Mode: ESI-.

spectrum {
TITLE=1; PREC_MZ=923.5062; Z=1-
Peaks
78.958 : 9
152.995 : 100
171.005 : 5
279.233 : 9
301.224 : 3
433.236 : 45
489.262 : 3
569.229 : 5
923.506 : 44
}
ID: DLCL 36:4, CCCCCC=CC=CCCCCCCCCC(=O)OCC(O)COP(=O)(O)OCC(O)COP(=O)(O)OCC(O)COC(=O)CCCCCCCCC=CC=CCCCCC or a close isomer (C45H82O15P2, [M-H]-). Likely class: Glycerophospholipids. Estimated probability 0.99. Eluted at 269 s. Energy setting: 25.
Structure candidates for C45H82O15P2 [M-H]-, most likely first: DLCL 36:4, CCCCCC=CC=CCCCCCCCCC(=O)OCC(O)COP(=O)(O)OCC(O)COP(=O)(O)OCC(O)COC(=O)CCCCCCCCC=CC=CCCCCC, p=0.42 | other, p=0.58
Assigned peaks: m/z 923.506 C45H81O15P2- (precursor) | m/z 569.229 C24H43O11P2- | m/z 433.236 C21H38O7P- | m/z 279.233 C18H31O2- | m/z 152.995 C3H6O5P-

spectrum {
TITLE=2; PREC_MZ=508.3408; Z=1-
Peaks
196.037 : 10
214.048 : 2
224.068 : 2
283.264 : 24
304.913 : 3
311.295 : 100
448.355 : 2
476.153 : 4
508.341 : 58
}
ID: Lipid: LPE 20:0 (C25H52NO7P, [M-H]-). The spectrum gives chain length, not branching or attachment site. Eluted at 245 s. Energy setting: 25.
Assigned peaks: m/z 508.341 C25H51NO7P- (precursor) | m/z 311.295 C20H39O2- | m/z 283.264 C18H35O2- | m/z 196.037 C5H11NO5P-

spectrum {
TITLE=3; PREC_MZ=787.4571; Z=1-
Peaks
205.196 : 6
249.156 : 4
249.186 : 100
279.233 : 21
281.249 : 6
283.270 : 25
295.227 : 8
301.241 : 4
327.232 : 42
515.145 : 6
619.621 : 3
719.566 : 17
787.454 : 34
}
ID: Ion C44H68O10P-, likely [M-H]- of C44H69O10P; structure open. Estimated probability 0.91. Eluted at 255 s. Energy setting: 25.
Assigned peaks: m/z 787.454 C44H68O10P- (precursor) | m/z 327.232 C22H31O2- | m/z 295.227 C18H31O3- | m/z 281.249 C18H33O2- | m/z 279.233 C18H31O2- | m/z 249.186 C16H25O2- | m/z 205.196 C15H25-

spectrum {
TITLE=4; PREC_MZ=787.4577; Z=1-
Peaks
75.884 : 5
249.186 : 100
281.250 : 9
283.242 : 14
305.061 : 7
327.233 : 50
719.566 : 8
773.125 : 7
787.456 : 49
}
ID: Ion C44H68O10P-, likely [M-H]- of C44H69O10P; structure open. Estimated probability 0.99. Eluted at 270 s. Energy setting: 25.
Assigned peaks: m/z 787.456 C44H68O10P- (precursor) | m/z 327.233 C22H31O2- | m/z 283.242 C21H31- | m/z 249.186 C16H25O2-

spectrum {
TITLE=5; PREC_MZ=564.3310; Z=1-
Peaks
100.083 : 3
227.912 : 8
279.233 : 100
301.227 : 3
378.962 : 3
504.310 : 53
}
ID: [M+HCOO]- of LPC 18:2, C26H50NO7P (rule-based lipid annotation). Eluted at 249 s. Energy setting: 25.
Assigned peaks: m/z 504.310 C25H47NO7P- (C2H4O2 lost) | m/z 279.233 C18H31O2-

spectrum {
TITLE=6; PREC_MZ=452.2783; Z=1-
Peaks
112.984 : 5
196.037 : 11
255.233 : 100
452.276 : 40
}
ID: Lipid: LPE 16:0 (C21H44NO7P, [M-H]-). Branching and the place of the chain on the backbone are not determined. Eluted at 272 s. Energy setting: 25.
Assigned peaks: m/z 452.276 C21H43NO7P- (precursor) | m/z 255.233 C16H31O2- | m/z 196.037 C5H11NO5P-

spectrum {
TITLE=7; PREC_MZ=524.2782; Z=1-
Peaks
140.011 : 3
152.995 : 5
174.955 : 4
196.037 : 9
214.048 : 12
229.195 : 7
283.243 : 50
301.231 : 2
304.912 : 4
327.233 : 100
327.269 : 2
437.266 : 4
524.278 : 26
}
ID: Lipid: LPE 22:6 (C27H44NO7P, [M-H]-). Eluted at 271 s. Energy setting: 25.
Assigned peaks: m/z 524.278 C27H43NO7P- (precursor) | m/z 327.233 C22H31O2- | m/z 283.243 C21H31- | m/z 214.048 C5H13NO6P- | m/z 196.037 C5H11NO5P-

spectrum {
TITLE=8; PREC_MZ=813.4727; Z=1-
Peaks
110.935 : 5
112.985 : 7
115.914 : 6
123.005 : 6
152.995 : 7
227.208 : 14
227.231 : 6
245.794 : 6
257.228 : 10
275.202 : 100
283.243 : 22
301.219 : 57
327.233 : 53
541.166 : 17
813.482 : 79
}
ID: phosphatidylglycerol (or its isomer BMP); PG 18:4_22:6; C46H71O10P; [M-H]-. Chain lengths come from the fragments; sn-positions and double-bond positions are open. Eluted at 269 s. Energy setting: 25.
Assigned peaks: m/z 327.233 C22H31O2- | m/z 283.243 C21H31- | m/z 275.202 C18H27O2- | m/z 152.995 C3H6O5P-

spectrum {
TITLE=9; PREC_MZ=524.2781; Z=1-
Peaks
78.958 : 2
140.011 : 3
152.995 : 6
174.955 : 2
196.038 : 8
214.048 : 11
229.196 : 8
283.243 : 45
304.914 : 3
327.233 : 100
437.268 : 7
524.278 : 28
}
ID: [M-H]- of LPE 22:6, C27H44NO7P (rule-based lipid annotation). Double-bond position and branching are not determined. Eluted at 264 s. Energy setting: 25.
Assigned peaks: m/z 524.278 C27H43NO7P- (precursor) | m/z 327.233 C22H31O2- | m/z 283.243 C21H31- | m/z 229.196 C17H25- | m/z 214.048 C5H13NO6P- | m/z 196.038 C5H11NO5P- | m/z 152.995 C3H6O5P-

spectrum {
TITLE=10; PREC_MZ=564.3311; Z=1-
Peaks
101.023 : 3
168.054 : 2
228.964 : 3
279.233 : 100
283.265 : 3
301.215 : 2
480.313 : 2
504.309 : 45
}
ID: [M+HCOO]- of LPC 18:2, C26H50NO7P (rule-based lipid annotation). Eluted at 265 s. Energy setting: 25.
Assigned peaks: m/z 504.309 C25H47NO7P- (C2H4O2 lost) | m/z 279.233 C18H31O2-

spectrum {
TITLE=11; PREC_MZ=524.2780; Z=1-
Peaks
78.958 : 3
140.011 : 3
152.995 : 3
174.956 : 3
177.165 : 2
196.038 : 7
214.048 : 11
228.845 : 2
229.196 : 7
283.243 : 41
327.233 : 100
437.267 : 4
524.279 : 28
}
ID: LPE 22:6, C27H44NO7P, [M-H]-; lysophosphatidylethanolamine by its class-specific fragments. Double-bond position and branching are not determined. Eluted at 251 s. Energy setting: 25.
Assigned peaks: m/z 524.279 C27H43NO7P- (precursor) | m/z 327.233 C22H31O2- | m/z 283.243 C21H31- | m/z 229.196 C17H25- | m/z 214.048 C5H13NO6P- | m/z 196.038 C5H11NO5P-

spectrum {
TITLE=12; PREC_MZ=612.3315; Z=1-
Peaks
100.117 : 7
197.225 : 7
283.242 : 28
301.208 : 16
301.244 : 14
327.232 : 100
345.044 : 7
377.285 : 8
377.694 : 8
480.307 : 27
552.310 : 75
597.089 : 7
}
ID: lysophosphatidylcholine; LPC 22:6; C30H50NO7P; [M+HCOO]-. Eluted at 245 s. Energy setting: 25.
Assigned peaks: m/z 552.310 C29H47NO7P- (C2H4O2 lost) | m/z 377.285 C27H37O- | m/z 327.232 C22H31O2- | m/z 283.242 C21H31-

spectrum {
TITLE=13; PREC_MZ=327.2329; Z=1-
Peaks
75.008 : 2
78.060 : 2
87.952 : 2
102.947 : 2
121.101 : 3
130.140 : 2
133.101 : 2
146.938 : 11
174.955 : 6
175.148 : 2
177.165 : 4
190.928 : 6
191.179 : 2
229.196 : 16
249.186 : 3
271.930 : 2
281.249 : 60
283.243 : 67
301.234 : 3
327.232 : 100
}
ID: Composition C22H31O2-; not identified further. Possibly formed in the source. Estimated probability 0.99. Eluted at 267 s. Energy setting: 25.
Assigned peaks: m/z 327.232 C22H31O2- (precursor) | m/z 283.243 C21H31- (CO2 lost) | m/z 249.186 C16H25O2- (C6H6 lost) | m/z 229.196 C17H25- (C5H6O2 lost) | m/z 177.165 C13H21-

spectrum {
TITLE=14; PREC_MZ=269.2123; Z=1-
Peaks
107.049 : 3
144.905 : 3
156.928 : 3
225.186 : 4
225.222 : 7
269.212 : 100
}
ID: Composition C16H29O3-; not identified further. Estimated probability 0.98. Eluted at 272 s. Energy setting: 25.
Assigned peaks: m/z 269.212 C16H29O3- (precursor) | m/z 225.222 C15H29O- (CO2 lost) | m/z 225.186 C14H25O2- (C2H4O lost)

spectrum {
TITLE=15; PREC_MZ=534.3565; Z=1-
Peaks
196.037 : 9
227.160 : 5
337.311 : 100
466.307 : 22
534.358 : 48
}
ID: LPE 22:1, C27H54NO7P, [M-H]-; lysophosphatidylethanolamine by its class-specific fragments. The chain is known only by its carbons and double bonds. Eluted at 250 s. Energy setting: 25.
Assigned peaks: m/z 534.358 C27H53NO7P- (precursor) | m/z 337.311 C22H41O2- | m/z 196.037 C5H11NO5P-

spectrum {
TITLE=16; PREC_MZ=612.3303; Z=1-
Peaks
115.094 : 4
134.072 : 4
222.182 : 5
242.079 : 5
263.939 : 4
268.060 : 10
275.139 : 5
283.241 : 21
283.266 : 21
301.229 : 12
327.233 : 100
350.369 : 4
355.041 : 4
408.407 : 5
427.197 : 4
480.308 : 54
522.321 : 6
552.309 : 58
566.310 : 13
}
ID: [M+HCOO]- of LPC 22:6, C30H50NO7P (rule-based lipid annotation). Eluted at 266 s. Energy setting: 25.
Assigned peaks: m/z 552.309 C29H47NO7P- (C2H4O2 lost) | m/z 480.308 C23H47NO7P- | m/z 327.233 C22H31O2- | m/z 268.060 C8H15NO7P- | m/z 242.079 C7H17NO6P-

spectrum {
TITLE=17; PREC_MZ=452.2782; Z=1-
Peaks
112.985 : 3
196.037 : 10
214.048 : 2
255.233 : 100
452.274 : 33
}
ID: Level 3: LPE 16:0 | C21H44NO7P | [M-H]-. Eluted at 259 s. Energy setting: 25.
Assigned peaks: m/z 452.274 C21H43NO7P- (precursor) | m/z 255.233 C16H31O2- | m/z 196.037 C5H11NO5P-

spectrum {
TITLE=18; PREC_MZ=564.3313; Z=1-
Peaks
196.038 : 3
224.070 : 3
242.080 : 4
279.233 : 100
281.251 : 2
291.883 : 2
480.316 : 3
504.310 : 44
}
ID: [M+HCOO]- of LPC 18:2, C26H50NO7P (rule-based lipid annotation). Eluted at 257 s. Energy setting: 25.
Assigned peaks: m/z 504.310 C25H47NO7P- (C2H4O2 lost) | m/z 279.233 C18H31O2-

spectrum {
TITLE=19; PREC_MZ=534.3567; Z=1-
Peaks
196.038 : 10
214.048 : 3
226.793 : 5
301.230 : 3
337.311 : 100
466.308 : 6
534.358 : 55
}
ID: [M-H]- of LPE 22:1, C27H54NO7P (rule-based lipid annotation). The chain is known only by its carbons and double bonds. Eluted at 265 s. Energy setting: 25.
Assigned peaks: m/z 534.358 C27H53NO7P- (precursor) | m/z 466.308 C26H45NO4P- (CH8O3 lost) | m/z 337.311 C22H41O2- | m/z 196.038 C5H11NO5P-

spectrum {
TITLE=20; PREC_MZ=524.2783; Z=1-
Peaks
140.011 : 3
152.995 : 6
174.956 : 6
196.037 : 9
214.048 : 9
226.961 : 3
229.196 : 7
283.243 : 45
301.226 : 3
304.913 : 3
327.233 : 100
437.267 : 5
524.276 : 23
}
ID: [M-H]- of LPE 22:6, C27H44NO7P (rule-based lipid annotation). The chain is known only by its carbons and double bonds. Eluted at 258 s. Energy setting: 25.
Assigned peaks: m/z 524.276 C27H43NO7P- (precursor) | m/z 327.233 C22H31O2- | m/z 283.243 C21H31- | m/z 229.196 C17H25- | m/z 214.048 C5H13NO6P- | m/z 196.037 C5H11NO5P- | m/z 152.995 C3H6O5P-

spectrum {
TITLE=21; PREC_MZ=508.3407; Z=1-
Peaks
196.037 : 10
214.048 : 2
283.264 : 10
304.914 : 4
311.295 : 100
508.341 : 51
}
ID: Level 3: LPE 20:0 | C25H52NO7P | [M-H]-. Eluted at 259 s. Energy setting: 25.
Assigned peaks: m/z 508.341 C25H51NO7P- (precursor) | m/z 311.295 C20H39O2- | m/z 283.264 C18H35O2- | m/z 196.037 C5H11NO5P-

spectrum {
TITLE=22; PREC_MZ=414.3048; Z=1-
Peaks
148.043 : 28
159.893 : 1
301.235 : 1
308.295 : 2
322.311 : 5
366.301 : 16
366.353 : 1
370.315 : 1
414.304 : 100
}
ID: N-Stearoyl Methionine, CCCCCCCCCCCCCCCCCC(=O)NC(CCSC)C(=O)O or a close isomer (C23H45NO3S, [M-H]-). Estimated probability 0.90. Eluted at 256 s. Energy setting: 25.
Structure candidates for C23H45NO3S [M-H]-, most likely first: N-Stearoyl Methionine, CCCCCCCCCCCCCCCCCC(=O)NC(CCSC)C(=O)O, p=0.90 | other, p=0.10
Assigned peaks: m/z 414.304 C23H44NO3S- (precursor) | m/z 370.315 C22H44NOS- (CO2 lost) | m/z 366.301 C22H40NO3- (CH4S lost) | m/z 322.311 C21H40NO- (C2H4O2S lost) | m/z 308.295 C20H38NO- | m/z 148.043 C5H10NO2S-

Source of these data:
Organism: Mus musculus
MS platform: Thermo Q Exactive Plus Orbitrap
Method: negative mode, reversed phase C18
Material: liver
Treatment: 24 h fasting, no NAC
Genotype: wild type
Run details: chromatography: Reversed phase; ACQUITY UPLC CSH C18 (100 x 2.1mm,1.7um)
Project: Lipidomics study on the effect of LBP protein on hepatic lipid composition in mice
